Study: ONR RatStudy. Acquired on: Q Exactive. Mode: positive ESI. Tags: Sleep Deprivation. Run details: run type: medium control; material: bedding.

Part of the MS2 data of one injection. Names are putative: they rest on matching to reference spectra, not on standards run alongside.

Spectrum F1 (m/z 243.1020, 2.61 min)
91.0543 (79) C7H7+; 105.0336 (100) C7H5O+; 106.0370 (8)
125.0234 (10) C6H5O3+; 137.0598 (25) C8H9O2+; 139.0391 (17) C7H7O3+
151.0392 (15) C8H7O3+; 161.0963 (10) C11H13O+; 211.0603 (7)
243.1018 (28) C15H15O3+ (precursor)
Which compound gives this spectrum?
Ion formula C15H15O3+; adduct and structure open.

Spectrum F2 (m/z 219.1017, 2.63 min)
131.0857 (17) C10H11+; 141.0699 (11) C11H9+; 157.0650 (12) C11H9O+
159.0807 (22) C11H11O+; 174.0677 (31) C11H10O2+•; 175.0748 (9) C11H11O2+
189.0911 (86) C12H13O2+; 190.0945 (12); 201.0911 (32) C13H13O2+
219.1019 (100) C13H15O3+ (precursor)
Best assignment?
Ion formula C13H15O3+; adduct and structure open.

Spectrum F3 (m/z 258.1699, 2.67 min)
58.0657 (5) C3H8N+; 86.0602 (34) C4H8NO+; 165.0546 (4)
210.1485 (5) C12H20NO2+; 222.1492 (24) C13H20NO2+; 223.1525 (4)
228.1597 (10) C12H22NO3+; 230.1751 (8) C12H24NO3+; 240.1597 (16) C13H22NO3+
258.1700 (100) C13H24NO4+ (precursor)
Which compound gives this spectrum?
Ion formula C13H24NO4+; adduct and structure open.

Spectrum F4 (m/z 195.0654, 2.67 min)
55.0548 (10) C4H7+; 79.0545 (16) C6H7+; 107.0493 (29) C7H7O+
109.0649 (11) C7H9O+; 125.0599 (56) C7H9O2+; 135.0442 (14) C8H7O2+
149.0600 (11) C9H9O2+; 153.0549 (100) C8H9O3+; 154.0582 (12)
195.0654 (64) C10H11O4+ (precursor)
Which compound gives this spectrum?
Likely formula C10H10O4 ([M+H]+, ion C10H11O4+).

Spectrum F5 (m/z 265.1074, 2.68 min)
117.0700 (14) C9H9+; 145.0650 (44) C10H9O+; 173.0599 (100) C11H9O2+
174.0633 (12); 190.0627 (24) C11H10O3+•; 203.0702 (15) C12H11O3+
205.0861 (81) C12H13O3+; 206.0899 (12); 217.0862 (55) C13H13O3+
229.1437 (10)
Best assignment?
Ion formula C14H17O5+; adduct and structure open. Possibly formed in the source.

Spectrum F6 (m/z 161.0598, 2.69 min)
56.9653 (13); 69.0703 (20); 84.9599 (67)
105.0700 (67) C8H9+; 113.9639 (30); 117.0700 (14) C9H9+
133.0649 (71) C9H9O+; 138.9859 (16); 146.0363 (39) C9H6O2+•
161.0600 (100) C10H9O2+ (precursor)
Identity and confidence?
Ion formula C10H9O2+; adduct and structure open.

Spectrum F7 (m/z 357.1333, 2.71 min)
137.0598 (100) C8H9O2+; 161.0599 (17) C10H9O2+; 165.0549 (22) C9H9O3+
175.0755 (16) C11H11O2+; 203.0704 (22) C12H11O3+; 277.0857 (21) C18H13O3+
289.0856 (21) C19H13O3+; 307.0960 (38) C19H15O4+; 321.1119 (24) C20H17O4+
327.1229 (16) C19H19O5+
What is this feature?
Ion formula C20H21O6+; adduct and structure open.

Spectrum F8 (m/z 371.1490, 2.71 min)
133.1015 (31) C10H13+; 137.0598 (100) C8H9O2+; 165.0547 (47) C9H9O3+
166.0584 (26); 167.0706 (63) C9H11O3+; 187.0756 (37) C12H11O2+
217.0864 (86) C13H13O3+; 300.0991 (48) C17H16O5+•; 321.1123 (26) C20H17O4+
353.1391 (44) C21H21O5+
What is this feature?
Ion formula C21H23O6+; adduct and structure open.

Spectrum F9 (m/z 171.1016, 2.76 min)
55.0548 (84) C4H7+; 67.0546 (14) C5H7+; 69.0339 (9) C4H5O+
69.0703 (14) C5H9+; 79.0545 (16) C6H7+; 81.0701 (17) C6H9+
83.0857 (58) C6H11+; 97.1013 (100) C7H13+; 107.0856 (22) C8H11+
125.0962 (29) C8H13O+
What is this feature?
Ion formula C9H15O3+; adduct and structure open. Likely class: Lactones.

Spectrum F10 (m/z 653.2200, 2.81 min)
137.0596 (6) C8H9O2+; 151.0389 (6) C8H7O3+; 167.0706 (6) C9H11O3+
177.0541 (5) C10H9O3+; 205.0475 (100) C9H10NaO4+; 206.0501 (6)
397.1276 (10); 428.1448 (15); 429.1521 (9) C21H26NaO8+
653.2173 (28) C32H38NaO13+ (precursor)
Annotation?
Likely formula C32H38O13 ([M+Na]+, ion C32H38NaO13+).

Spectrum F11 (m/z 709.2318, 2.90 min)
107.0496 (31); 121.0649 (65) C8H9O+; 137.0598 (21)
347.0933 (16); 353.1012 (10); 363.0906 (89)
365.1057 (100) C12H22NaO11+; 369.1314 (18); 385.1271 (16) C19H22NaO7+
709.2326 (41) C31H42NaO17+ (precursor)
What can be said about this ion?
[M+Na]+ of C31H42O17. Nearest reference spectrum Excelside b, C1(CO)OC(OCC2OC(OC3OC=C(C(=O)OC)C(CC(=O)OCCc4ccc(O)cc4)C3=CC)C(O)C(O)C2O)C(O)C(O)C1O; the fit is partial, so an isomer is as likely. Compound class: Lipids and lipid-like molecules / Prenol lipids.

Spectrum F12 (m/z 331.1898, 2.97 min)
60.0449 (19); 95.0854 (11) C7H11+; 137.0597 (16) C8H9O2+
147.0806 (36) C10H11O+; 149.0604 (14) C9H9O2+; 267.1740 (30) C19H23O+
285.1846 (21) C19H25O2+; 313.1797 (11) C20H25O3+; 314.1749 (30)
331.1908 (100) C20H27O4+ (precursor)
Best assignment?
Ion formula C20H27O4+; adduct and structure open.
Structure candidates for C20H26O4 [M+H]+, most likely first: CC1(C(=O)O)CCCC2(C)C1CCC1(C=O)c3occc3CCC12 6% | C=C1C(=O)C23CCC4C(C)(C(=O)O)CCCC4(C)C2=CCC1(O)C3 5% | C=C1C(=O)C23CCC4C5(C)CCCC4(OC5=O)C2(C)CCC1(O)C3 3% | something else 86%

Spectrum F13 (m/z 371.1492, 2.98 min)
137.0598 (100) C8H9O2+; 167.0705 (99) C9H11O3+; 187.0755 (40) C12H11O2+
217.0861 (91) C13H13O3+; 285.0756 (29) C16H13O5+; 300.0988 (51) C17H16O5+•
309.1111 (31) C19H17O4+; 321.1127 (31) C20H17O4+; 339.1223 (29) C20H19O5+
353.1381 (49) C21H21O5+
Best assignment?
Ion formula C21H23O6+; adduct and structure open.

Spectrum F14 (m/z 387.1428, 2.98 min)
137.0599 (100) C8H9O2+; 151.0393 (30) C8H7O3+; 165.0550 (22) C9H9O3+
167.0706 (40) C9H11O3+; 181.0499 (53) C9H9O4+; 191.0705 (33) C11H11O3+
203.0705 (33) C12H11O3+; 233.0817 (23) C13H13O4+; 357.1344 (12) C20H21O6+
387.1381 (24)
What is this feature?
Ion formula C21H23O7+; adduct and structure open.

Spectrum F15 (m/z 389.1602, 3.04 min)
107.0491 (14) C7H7O+; 137.0600 (24) C8H9O2+; 151.0391 (16) C8H7O3+
161.0598 (14) C10H9O2+; 167.0705 (100) C9H11O3+; 168.0738 (12)
175.0756 (22) C11H11O2+; 179.0702 (28) C10H11O3+; 191.0707 (11) C11H11O3+
300.0981 (14) C17H16O5+•
Which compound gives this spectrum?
Likely formula C21H24O7 ([M+H]+, ion C21H25O7+).
Structure candidates for C21H24O7 [M+H]+, most likely first: Simulanol, COc1cc(C2Oc3c(OC)cc(C=CCO)cc3C2CO)cc(OC)c1O 17% | Medioresil, COc1cc(C2OCC3C(c4cc(OC)c(O)c(OC)c4)OCC23)ccc1O 5% | something else 78%

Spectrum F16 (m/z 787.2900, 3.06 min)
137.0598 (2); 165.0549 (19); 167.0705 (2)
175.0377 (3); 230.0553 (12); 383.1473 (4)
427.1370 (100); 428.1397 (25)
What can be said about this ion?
Unknown.

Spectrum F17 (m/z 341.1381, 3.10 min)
137.0599 (100) C8H9O2+; 161.0599 (17) C10H9O2+; 175.0757 (26) C11H11O2+
187.0756 (22) C12H11O2+; 251.1068 (15) C17H15O2+; 261.1487 (15)
279.1018 (19) C18H15O3+; 291.1022 (14) C19H15O3+; 311.1266 (17) C19H19O4+
323.1487 (16)
Annotation?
Ion formula C20H21O5+; adduct and structure open.
Structure candidates, most likely first: Dehydrodiconiferyl alcohol, COc1cc(C2Oc3c(OC)cc(C=CCO)cc3C2CO)ccc1O as [M+H-H2O]+ 6% | COc1cc(C(O)C(CO)Oc2ccc(C=CCO)cc2OC)ccc1O as [M+H-2H2O]+ 4% | something else 90%

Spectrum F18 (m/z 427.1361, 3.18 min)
93.0701 (1) C7H9+; 121.0650 (27) C8H9O+; 167.0710 (2) C9H11O3+
203.1284 (4) C10H19O4+; 223.1450 (2); 230.0554 (30) C11H11NaO4+•
231.0604 (4); 307.0682 (1); 387.1809 (1)
427.1370 (100) C21H24NaO8+ (precursor)
Annotation?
Likely formula C21H24O8 ([M+Na]+, ion C21H24NaO8+).

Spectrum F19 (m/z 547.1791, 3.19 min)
121.0650 (20) C8H9O+; 143.0470 (13) C8H8NaO+; 233.0428 (7) C10H10NaO5+
353.1001 (40) C18H18NaO6+; 354.1034 (9); 367.1162 (8) C19H20NaO6+
369.1318 (18); 385.1264 (100) C19H22NaO7+; 386.1299 (21)
547.1791 (83) C25H32NaO12+ (precursor)
Identity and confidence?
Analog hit: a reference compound | COC(=O)C1=COC(OC2OC(CO)C(O)C(O)C2O)C(=CCOC(=O)C=Cc2ccccc2)C1CC(=O)OCCc1ccc(O)cc1 | [M+Na]+ | delta -146.0368 | -C9H6O2. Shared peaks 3, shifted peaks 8. So [M+Na]+ of C25H32O12. The link is tentative.

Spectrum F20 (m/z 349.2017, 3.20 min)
60.0450 (28); 161.0600 (100) C10H9O2+; 163.0755 (17) C10H11O2+
167.0707 (31) C9H11O3+; 243.1745 (21) C17H23O+; 285.1845 (27) C19H25O2+
289.1430 (79) C17H21O4+; 289.1793 (56) C18H25O3+; 331.1904 (24) C20H27O4+
349.2000 (66) C20H29O5+ (precursor)
Best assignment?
Ion formula C20H29O5+; adduct and structure open.

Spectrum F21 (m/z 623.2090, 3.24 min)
137.0601 (19) C8H9O2+; 167.0700 (4) C9H11O3+; 175.0372 (7) C8H8NaO3+
205.0473 (14) C9H10NaO4+; 230.0555 (8) C11H11NaO4+•; 411.1065 (5)
426.1295 (63); 427.1315 (17); 605.2034 (4) C31H34NaO11+
623.2107 (100) C31H36NaO12+ (precursor)
What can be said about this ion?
Likely formula C31H36O12 ([M+Na]+, ion C31H36NaO12+). Likely class: Furanoid lignans.

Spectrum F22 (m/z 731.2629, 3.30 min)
121.0650 (14) C8H9O+; 131.0494 (3); 137.0601 (12) C8H9O2+
151.0393 (10) C8H7O3+; 161.0602 (3); 165.0550 (100) C9H9O3+
166.0586 (8); 181.0500 (3); 203.0705 (3)
279.0848 (11) C7H20O9P+
Which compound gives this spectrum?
Formula only (level 4): ion C28H48N2O18P+; adduct uncertain.

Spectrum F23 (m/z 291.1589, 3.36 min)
97.0650 (13) C6H9O+; 205.1224 (16) C13H17O2+; 227.1437 (72) C16H19O+
228.1470 (13); 245.1540 (75) C16H21O2+; 246.1574 (16)
249.1102 (27); 273.1495 (15) C17H21O3+; 273.1835 (13)
291.1587 (100) C17H23O4+ (precursor)
What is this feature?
Likely formula C17H22O4 ([M+H]+, ion C17H23O4+).

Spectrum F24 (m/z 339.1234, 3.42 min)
121.0286 (85) C7H5O2+; 137.0598 (55) C8H9O2+; 165.0549 (42) C9H9O3+
177.0544 (37) C10H9O3+; 261.0924 (39) C18H13O2+; 279.1012 (33) C18H15O3+
289.0859 (51) C19H13O3+; 307.0961 (100) C19H15O4+; 321.1116 (44) C20H17O4+
339.1226 (68) C20H19O5+ (precursor)
What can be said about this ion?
Ion formula C20H19O5+; adduct and structure open.

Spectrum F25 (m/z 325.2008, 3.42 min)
71.0859 (80) C5H11+; 99.0806 (74) C6H11O+; 105.0338 (46) C7H5O+
105.0701 (40) C8H9+; 107.0493 (100) C7H7O+; 123.0805 (45) C8H11O+
151.0756 (71) C9H11O2+; 169.0863 (65) C9H13O3+; 289.1798 (79) C18H25O3+
307.1897 (68) C18H27O4+
Best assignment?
Ion formula C18H29O5+; adduct and structure open.

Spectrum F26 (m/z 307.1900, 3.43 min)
99.0805 (28) C6H11O+; 105.0337 (44) C7H5O+; 107.0493 (88) C7H7O+
121.0649 (59) C8H9O+; 151.0754 (36) C9H11O2+; 163.1121 (31) C11H15O+
243.1749 (48) C17H23O+; 289.1798 (100) C18H25O3+; 290.2116 (41)
307.1896 (56) C18H27O4+ (precursor)
Best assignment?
Best ion formula, uncertain: C18H27O4+.

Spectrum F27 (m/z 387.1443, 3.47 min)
137.0599 (100) C8H9O2+; 151.0393 (17) C8H7O3+; 167.0705 (94) C9H11O3+
191.0705 (43) C11H11O3+; 195.0653 (18) C10H11O4+; 305.0803 (29) C19H13O4+
319.0966 (22) C20H15O4+; 337.1072 (41) C20H17O5+; 351.1231 (19) C21H19O5+
387.1407 (17) C21H23O7+ (precursor)
Annotation?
Ion formula C21H23O7+; adduct and structure open.

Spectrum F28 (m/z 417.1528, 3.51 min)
107.0494 (7) C7H7O+; 131.0495 (5) C9H7O+; 167.0706 (100) C9H11O3+
168.0740 (10); 173.0602 (14) C11H9O2+; 181.0498 (45) C9H9O4+
191.0705 (27) C11H11O3+; 233.0811 (8) C13H13O4+; 387.1454 (7) C21H23O7+
417.1531 (16) C22H25O8+ (precursor)
Which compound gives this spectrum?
Ion formula C22H25O8+; adduct and structure open. Likely class: Furanoid lignans.

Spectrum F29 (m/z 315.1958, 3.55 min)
95.0857 (10) C7H11+; 121.1014 (10) C9H13+; 147.0807 (79) C10H11O+
147.1169 (8) C11H15+; 148.0841 (8); 149.0964 (8) C10H13O+
161.0964 (8) C11H13O+; 193.1225 (9) C12H17O2+; 269.1900 (25) C19H25O+
315.1954 (100) C20H27O3+ (precursor)
Identity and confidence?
Ion formula C20H27O3+; adduct and structure open. Likely class: Prenol lipids.

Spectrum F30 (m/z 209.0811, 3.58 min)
84.9600 (76); 93.0337 (27) C6H5O+; 106.0415 (49) C7H6O+•
121.0650 (63) C8H9O+; 125.0599 (20) C7H9O2+; 143.9971 (34)
149.0601 (100) C9H9O2+; 153.0912 (21) C9H13O2+; 177.0549 (43) C10H9O3+
181.0862 (20) C10H13O3+
Best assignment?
Ion formula C11H13O4+; adduct and structure open.

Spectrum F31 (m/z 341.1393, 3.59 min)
95.0855 (23) C7H11+; 131.0493 (57) C9H7O+; 133.0650 (22) C9H9O+
137.0598 (100) C8H9O2+; 151.0752 (25) C9H11O2+; 161.0603 (31) C10H9O2+
163.0757 (53) C10H11O2+; 291.1014 (50) C19H15O3+; 323.1278 (35) C20H19O4+
341.1389 (99) C20H21O5+ (precursor)
Which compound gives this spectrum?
Ion formula C20H21O5+; adduct and structure open.
Structure candidates, most likely first: COc1cc(C=CCOCC=Cc2ccc3c(c2)OCO3)ccc1O as [M+H]+ 7% | COc1ccc(CC2COC(=O)C2Cc2ccc(O)c(OC)c2)cc1O as [M+H-H2O]+ 3% | something else 90%

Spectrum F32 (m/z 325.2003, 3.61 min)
71.0859 (59) C5H11+; 99.0806 (47) C6H11O+; 105.0337 (54) C7H5O+
107.0494 (55) C7H7O+; 121.0649 (44) C8H9O+; 151.0756 (43) C9H11O2+
227.1435 (44) C16H19O+; 245.1540 (45) C16H21O2+; 289.1796 (100) C18H25O3+
307.1899 (67) C18H27O4+
Annotation?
Ion formula C18H29O5+; adduct and structure open.

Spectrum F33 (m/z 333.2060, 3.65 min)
137.0599 (93) C8H9O2+; 147.0806 (39) C10H11O+; 167.0706 (93) C9H11O3+
241.1583 (42) C17H21O+; 241.1948 (56) C18H25+; 269.1901 (65) C19H25O+
287.1636 (52) C18H23O3+; 287.1998 (100) C19H27O2+; 315.1954 (99) C20H27O3+
333.2050 (77) C20H29O4+ (precursor)
Which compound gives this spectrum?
Ion formula C20H29O4+; adduct and structure open.

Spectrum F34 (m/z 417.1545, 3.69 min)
107.0494 (6) C7H7O+; 131.0493 (8) C9H7O+; 167.0705 (100) C9H11O3+
168.0740 (9); 173.0600 (17) C11H9O2+; 181.0497 (56) C9H9O4+
191.0704 (37) C11H11O3+; 233.0811 (9) C13H13O4+; 387.1441 (8) C21H23O7+
417.1536 (18) C22H25O8+ (precursor)
Best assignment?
Ion formula C22H25O8+; adduct and structure open. Likely class: Furanoid lignans.

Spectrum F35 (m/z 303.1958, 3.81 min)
59.0497 (18) C3H7O+; 85.0651 (10) C5H9O+; 137.0599 (100) C8H9O2+
138.0634 (9); 171.0807 (32) C12H11O+; 227.1435 (28) C16H19O+
229.1226 (10) C15H17O2+; 267.1750 (9) C19H23O+; 285.1846 (29) C19H25O2+
303.1951 (34) C19H27O3+ (precursor)
What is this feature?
Ion formula C19H27O3+; adduct and structure open.

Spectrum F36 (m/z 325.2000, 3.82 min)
71.0859 (78) C5H11+; 95.0857 (65) C7H11+; 99.0806 (84) C6H11O+
105.0702 (100) C8H9+; 123.0806 (49) C8H11O+; 151.0754 (59) C9H11O2+
191.1068 (57) C12H15O2+; 209.1172 (70) C12H17O3+; 289.1802 (96) C18H25O3+
307.1900 (96) C18H27O4+
What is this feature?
Ion formula C18H29O5+; adduct and structure open.

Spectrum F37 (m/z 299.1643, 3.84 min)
107.0857 (12) C8H11+; 131.0857 (9) C10H11+; 145.1014 (11) C11H13+
155.0858 (100) C12H11+; 156.0891 (14); 209.1331 (8) C16H17+
211.1486 (23) C16H19+; 253.1590 (45) C18H21O+; 254.1623 (10)
299.1643 (93) C19H23O3+ (precursor)
Which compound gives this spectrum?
Ion formula C19H23O3+; adduct and structure open.
Structure candidates for C19H22O3 [M+H]+, most likely first: CC(=O)c1ccc2c(c1)C1C(=O)OCC3(C)CCCC2(C)C13 7% | CC(C)c1ccc2c(c1)C(=O)CC1C3(C)CCCC21OC3=O 4% | something else 89%

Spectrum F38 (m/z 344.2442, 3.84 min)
93.0701 (18) C7H9+; 95.0857 (17) C7H11+; 121.0287 (45) C7H5O2+
121.0650 (100) C8H9O+; 123.0807 (19) C8H11O+; 151.0757 (22) C9H11O2+
169.0863 (22) C9H13O3+; 191.1070 (17); 209.1174 (23)
291.1956 (35) C18H27O3+
Which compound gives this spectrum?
Likely formula C18H30O5 ([M+NH4]+, ion C18H34NO5+).
